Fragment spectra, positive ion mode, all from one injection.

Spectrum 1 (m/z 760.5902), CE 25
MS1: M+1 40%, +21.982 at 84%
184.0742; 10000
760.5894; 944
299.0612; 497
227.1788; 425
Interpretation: phosphatidylcholine; PC 34:1; C42H82NO8P; [M+H]+. Only the total of carbons and double bonds is known. RT 234 s.
Annotated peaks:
- m/z 760.5894 precursor
- m/z 184.0742 C5H15NO4P+

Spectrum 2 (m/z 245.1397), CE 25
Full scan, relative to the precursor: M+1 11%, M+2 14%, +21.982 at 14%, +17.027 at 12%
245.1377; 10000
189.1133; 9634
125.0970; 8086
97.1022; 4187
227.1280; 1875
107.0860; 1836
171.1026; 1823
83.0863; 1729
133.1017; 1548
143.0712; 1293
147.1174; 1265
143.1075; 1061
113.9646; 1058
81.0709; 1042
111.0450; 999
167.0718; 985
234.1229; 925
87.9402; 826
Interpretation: Not annotated. RT 237 s.

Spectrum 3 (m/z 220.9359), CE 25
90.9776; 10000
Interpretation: Not annotated. RT 238 s.

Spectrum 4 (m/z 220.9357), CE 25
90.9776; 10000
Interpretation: No confident match or formula. RT 245 s.

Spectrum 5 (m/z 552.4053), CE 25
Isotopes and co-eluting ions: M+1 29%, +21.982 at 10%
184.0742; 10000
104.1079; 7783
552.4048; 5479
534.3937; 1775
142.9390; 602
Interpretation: [M+H]+ of LPC 20:0, C28H58NO7P (rule-based lipid annotation). Branching and the place of the chain on the backbone are not determined. RT 257 s.
Annotated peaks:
- m/z 552.4048 precursor
- m/z 184.0742 C5H15NO4P+
- m/z 104.1079 C5H14NO+

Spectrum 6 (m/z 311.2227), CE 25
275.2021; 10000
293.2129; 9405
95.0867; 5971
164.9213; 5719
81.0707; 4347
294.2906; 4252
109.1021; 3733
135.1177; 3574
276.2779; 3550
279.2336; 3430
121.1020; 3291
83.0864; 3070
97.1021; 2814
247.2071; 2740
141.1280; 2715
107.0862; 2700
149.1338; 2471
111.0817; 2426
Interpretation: Composition C18H31O4+; not identified further. Confidence 1.00. RT 273 s.
Annotated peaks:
- m/z 293.2129 C18H29O3+
- m/z 275.2021 C18H27O2+
- m/z 247.2071 C17H27O+
- m/z 149.1338 C11H17+
- m/z 141.1280 C9H17O+
- m/z 135.1177 C10H15+
- m/z 121.1020 C9H13+
- m/z 111.0817 C7H11O+
- m/z 109.1021 C8H13+
- m/z 107.0862 C8H11+
- m/z 97.1021 C7H13+
- m/z 95.0867 C7H11+
- m/z 83.0864 C6H11+
- m/z 81.0707 C6H9+

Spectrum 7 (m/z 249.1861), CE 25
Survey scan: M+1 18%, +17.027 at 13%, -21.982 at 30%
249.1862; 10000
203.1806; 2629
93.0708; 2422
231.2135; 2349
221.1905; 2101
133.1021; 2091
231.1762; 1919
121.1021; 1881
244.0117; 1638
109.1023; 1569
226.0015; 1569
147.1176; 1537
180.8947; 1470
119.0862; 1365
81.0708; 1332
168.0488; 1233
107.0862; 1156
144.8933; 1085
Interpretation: Composition C16H25O2+; not identified further. Confidence 1.00. RT 288 s.
Annotated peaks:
- m/z 249.1862 precursor
- m/z 231.1762 C16H23O+
- m/z 203.1806 C15H23+
- m/z 147.1176 C11H15+
- m/z 133.1021 C10H13+
- m/z 121.1021 C9H13+
- m/z 119.0862 C9H11+
- m/z 109.1023 C8H13+
- m/z 107.0862 C8H11+
- m/z 93.0708 C7H9+
- m/z 81.0708 C6H9+

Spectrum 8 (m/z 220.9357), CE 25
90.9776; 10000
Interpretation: Unknown. RT 293 s.

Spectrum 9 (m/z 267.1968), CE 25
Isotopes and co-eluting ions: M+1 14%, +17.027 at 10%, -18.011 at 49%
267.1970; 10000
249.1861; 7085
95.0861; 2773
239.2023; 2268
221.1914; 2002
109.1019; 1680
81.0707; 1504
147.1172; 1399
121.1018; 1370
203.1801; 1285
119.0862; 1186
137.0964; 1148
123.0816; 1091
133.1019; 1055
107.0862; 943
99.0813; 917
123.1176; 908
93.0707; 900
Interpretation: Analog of FA 18:2;O; mass difference -30.0470, -C2H6. (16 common, 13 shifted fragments) Likely C16H26O3, observed as [M+H]+. The scaffold is a hypothesis. RT 321 s.
Annotated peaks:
- m/z 267.1970 precursor
- m/z 249.1861 C16H25O2+
- m/z 221.1914 C15H25O+
- m/z 147.1172 C11H15+
- m/z 137.0964 C9H13O+
- m/z 133.1019 C10H13+
- m/z 123.1176 C9H15+
- m/z 123.0816 C8H11O+
- m/z 121.1018 C9H13+
- m/z 119.0862 C9H11+
- m/z 109.1019 C8H13+
- m/z 107.0862 C8H11+
- m/z 99.0813 C6H11O+
- m/z 95.0861 C7H11+
- m/z 93.0707 C7H9+
- m/z 81.0707 C6H9+

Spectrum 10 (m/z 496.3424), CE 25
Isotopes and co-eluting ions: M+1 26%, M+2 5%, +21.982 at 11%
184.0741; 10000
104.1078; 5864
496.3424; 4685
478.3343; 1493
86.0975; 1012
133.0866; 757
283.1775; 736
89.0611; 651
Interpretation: lysophosphatidylcholine; LPC 16:0; C24H50NO7P; [M+H]+. RT 321 s.
Annotated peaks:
- m/z 496.3424 precursor
- m/z 478.3343 C24H49NO6P+
- m/z 184.0741 C5H15NO4P+
- m/z 104.1078 C5H14NO+
- m/z 86.0975 C5H12N+

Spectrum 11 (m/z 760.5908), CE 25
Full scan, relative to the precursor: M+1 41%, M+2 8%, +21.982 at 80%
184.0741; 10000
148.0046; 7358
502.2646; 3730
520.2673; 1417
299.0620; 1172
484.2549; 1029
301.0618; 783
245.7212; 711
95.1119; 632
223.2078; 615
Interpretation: PC 34:1, C42H82NO8P, [M+H]+; phosphatidylcholine by its class-specific fragments. RT 321 s.
Annotated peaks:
- m/z 223.2078 C15H27O+
- m/z 184.0741 C5H15NO4P+

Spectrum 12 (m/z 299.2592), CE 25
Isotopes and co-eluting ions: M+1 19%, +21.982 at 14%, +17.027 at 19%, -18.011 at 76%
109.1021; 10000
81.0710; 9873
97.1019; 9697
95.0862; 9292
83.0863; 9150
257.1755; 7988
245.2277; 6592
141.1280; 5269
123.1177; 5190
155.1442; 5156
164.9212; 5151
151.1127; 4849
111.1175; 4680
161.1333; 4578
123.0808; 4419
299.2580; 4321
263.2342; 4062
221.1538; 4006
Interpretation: Composition C18H35O3+; not identified further. Confidence 1.00. RT 323 s.
Annotated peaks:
- m/z 299.2580 precursor
- m/z 245.2277 C18H29+
- m/z 161.1333 C12H17+
- m/z 155.1442 C10H19O+
- m/z 151.1127 C10H15O+
- m/z 141.1280 C9H17O+
- m/z 123.1177 C9H15+
- m/z 123.0808 C8H11O+
- m/z 111.1175 C8H15+
- m/z 109.1021 C8H13+
- m/z 97.1019 C7H13+
- m/z 95.0862 C7H11+
- m/z 83.0863 C6H11+
- m/z 81.0710 C6H9+

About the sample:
Sample origin: Mus musculus
Acquired on: Thermo Q Exactive Plus Orbitrap
Genotype: LBP overexpression knock-in (LBP KI/KI)
Treatment: normal diet
Method: positive mode, reversed phase C18
Time: 16 weeks
Material: liver
This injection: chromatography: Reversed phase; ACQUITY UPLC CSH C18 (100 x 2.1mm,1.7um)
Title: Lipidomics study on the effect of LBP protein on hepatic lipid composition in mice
